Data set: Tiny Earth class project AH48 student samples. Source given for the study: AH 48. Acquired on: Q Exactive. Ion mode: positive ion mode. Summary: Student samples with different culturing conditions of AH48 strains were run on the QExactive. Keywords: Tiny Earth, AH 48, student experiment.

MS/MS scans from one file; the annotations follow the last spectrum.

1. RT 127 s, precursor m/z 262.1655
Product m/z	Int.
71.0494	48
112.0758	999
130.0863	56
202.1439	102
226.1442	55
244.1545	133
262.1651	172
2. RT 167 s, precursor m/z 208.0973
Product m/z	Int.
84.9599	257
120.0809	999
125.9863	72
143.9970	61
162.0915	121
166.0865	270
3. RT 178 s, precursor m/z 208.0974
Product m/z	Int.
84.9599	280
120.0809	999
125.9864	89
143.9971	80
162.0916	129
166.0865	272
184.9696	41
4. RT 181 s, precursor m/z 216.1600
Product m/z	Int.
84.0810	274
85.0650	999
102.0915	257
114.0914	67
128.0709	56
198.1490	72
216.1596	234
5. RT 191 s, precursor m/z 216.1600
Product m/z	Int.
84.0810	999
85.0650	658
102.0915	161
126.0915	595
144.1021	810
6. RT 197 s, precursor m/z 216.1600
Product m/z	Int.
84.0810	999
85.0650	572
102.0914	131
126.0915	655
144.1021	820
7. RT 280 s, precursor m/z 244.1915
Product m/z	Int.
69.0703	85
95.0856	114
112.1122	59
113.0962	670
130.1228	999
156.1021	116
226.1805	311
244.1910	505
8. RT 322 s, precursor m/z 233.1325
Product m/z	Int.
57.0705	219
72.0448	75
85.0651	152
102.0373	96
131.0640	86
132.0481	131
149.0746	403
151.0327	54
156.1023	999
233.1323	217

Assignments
1 (262.1655): Likely formula C12H23NO5 ([M+H]+, ion C12H24NO5+).
Peaks:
- 71.0494 C4H7O+
- 112.0758 C6H10NO+
- 130.0863 C6H12NO2+
- 202.1439 C10H20NO3+
- 226.1442 C12H20NO3+
- 244.1545 C12H22NO4+
- 262.1651 C12H24NO5+ (precursor)
2 (208.0973): Level 2: N-acetylphenylalanine | C11H13NO3 | [M+H]+ | CC(=O)NC(Cc1ccccc1)C(=O)O. Class: Organic acids and derivatives > Carboxylic acids and derivatives.
Peaks:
- 120.0809 C8H10N+ phenylalanine immonium
- 162.0915 C10H12NO+
- 166.0865 C9H12NO2+
3 (208.0974): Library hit: N-acetylphenylalanine; C11H13NO3; [M+H]+; CC(=O)NC(Cc1ccccc1)C(=O)O.
Peaks:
- 120.0809 C8H10N+ phenylalanine immonium
- 162.0916 C10H12NO+
- 166.0865 C9H12NO2+
4 (216.1600): Likely formula C11H21NO3 ([M+H]+, ion C11H22NO3+). Confidence 0.98.
Peaks:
- 84.0810 C5H10N+
- 85.0650 C5H9O+
- 102.0915 C5H12NO+
- 114.0914 C6H12NO+
- 128.0709 C6H10NO2+
- 198.1490 C11H20NO2+
- 216.1596 C11H22NO3+ (precursor)
5 (216.1600): Likely formula C11H21NO3 ([M+H]+, ion C11H22NO3+). Confidence 0.75.
Peaks:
- 84.0810 C5H10N+
- 85.0650 C5H9O+
- 102.0915 C5H12NO+
- 126.0915 C7H12NO+
- 144.1021 C7H14NO2+
6 (216.1600): Likely formula C11H21NO3 ([M+H]+, ion C11H22NO3+).
Peaks:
- 84.0810 C5H10N+
- 85.0650 C5H9O+
- 102.0914 C5H12NO+
- 126.0915 C7H12NO+
- 144.1021 C7H14NO2+
7 (244.1915): Likely formula C13H25NO3 ([M+H]+, ion C13H26NO3+).
Possible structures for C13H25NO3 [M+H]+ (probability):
- 6-hydroxy-N-(6-oxoheptyl)hexanamide, CC(=O)CCCCCNC(=O)CCCCCO (0.50)
- none of these (0.50)
Peaks:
- 69.0703 C5H9+
- 95.0856 C7H11+
- 112.1122 C7H14N+
- 113.0962 C7H13O+
- 130.1228 C7H16NO+
- 156.1021 C8H14NO2+
- 226.1805 C13H24NO2+
- 244.1910 C13H26NO3+ (precursor)
8 (233.1325): Likely formula C10H20N2O2S ([M+H]+, ion C10H21N2O2S+). Class: Carboxylic acids and derivatives. Confidence 0.99.
Possible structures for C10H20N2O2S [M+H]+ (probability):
- CCC(C)C(=O)NCCC(=O)NCCS (in silico) (0.15)
- none of these (0.85)
Peaks:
- 57.0705 C4H9+
- 72.0448 C3H6NO+
- 85.0651 C5H9O+
- 102.0373 C4H8NS+
- 131.0640 C5H11N2S+
- 132.0481 C5H10NOS+
- 149.0746 C5H13N2OS+
- 156.1023 C8H14NO2+
- 233.1323 C10H21N2O2S+ (precursor)
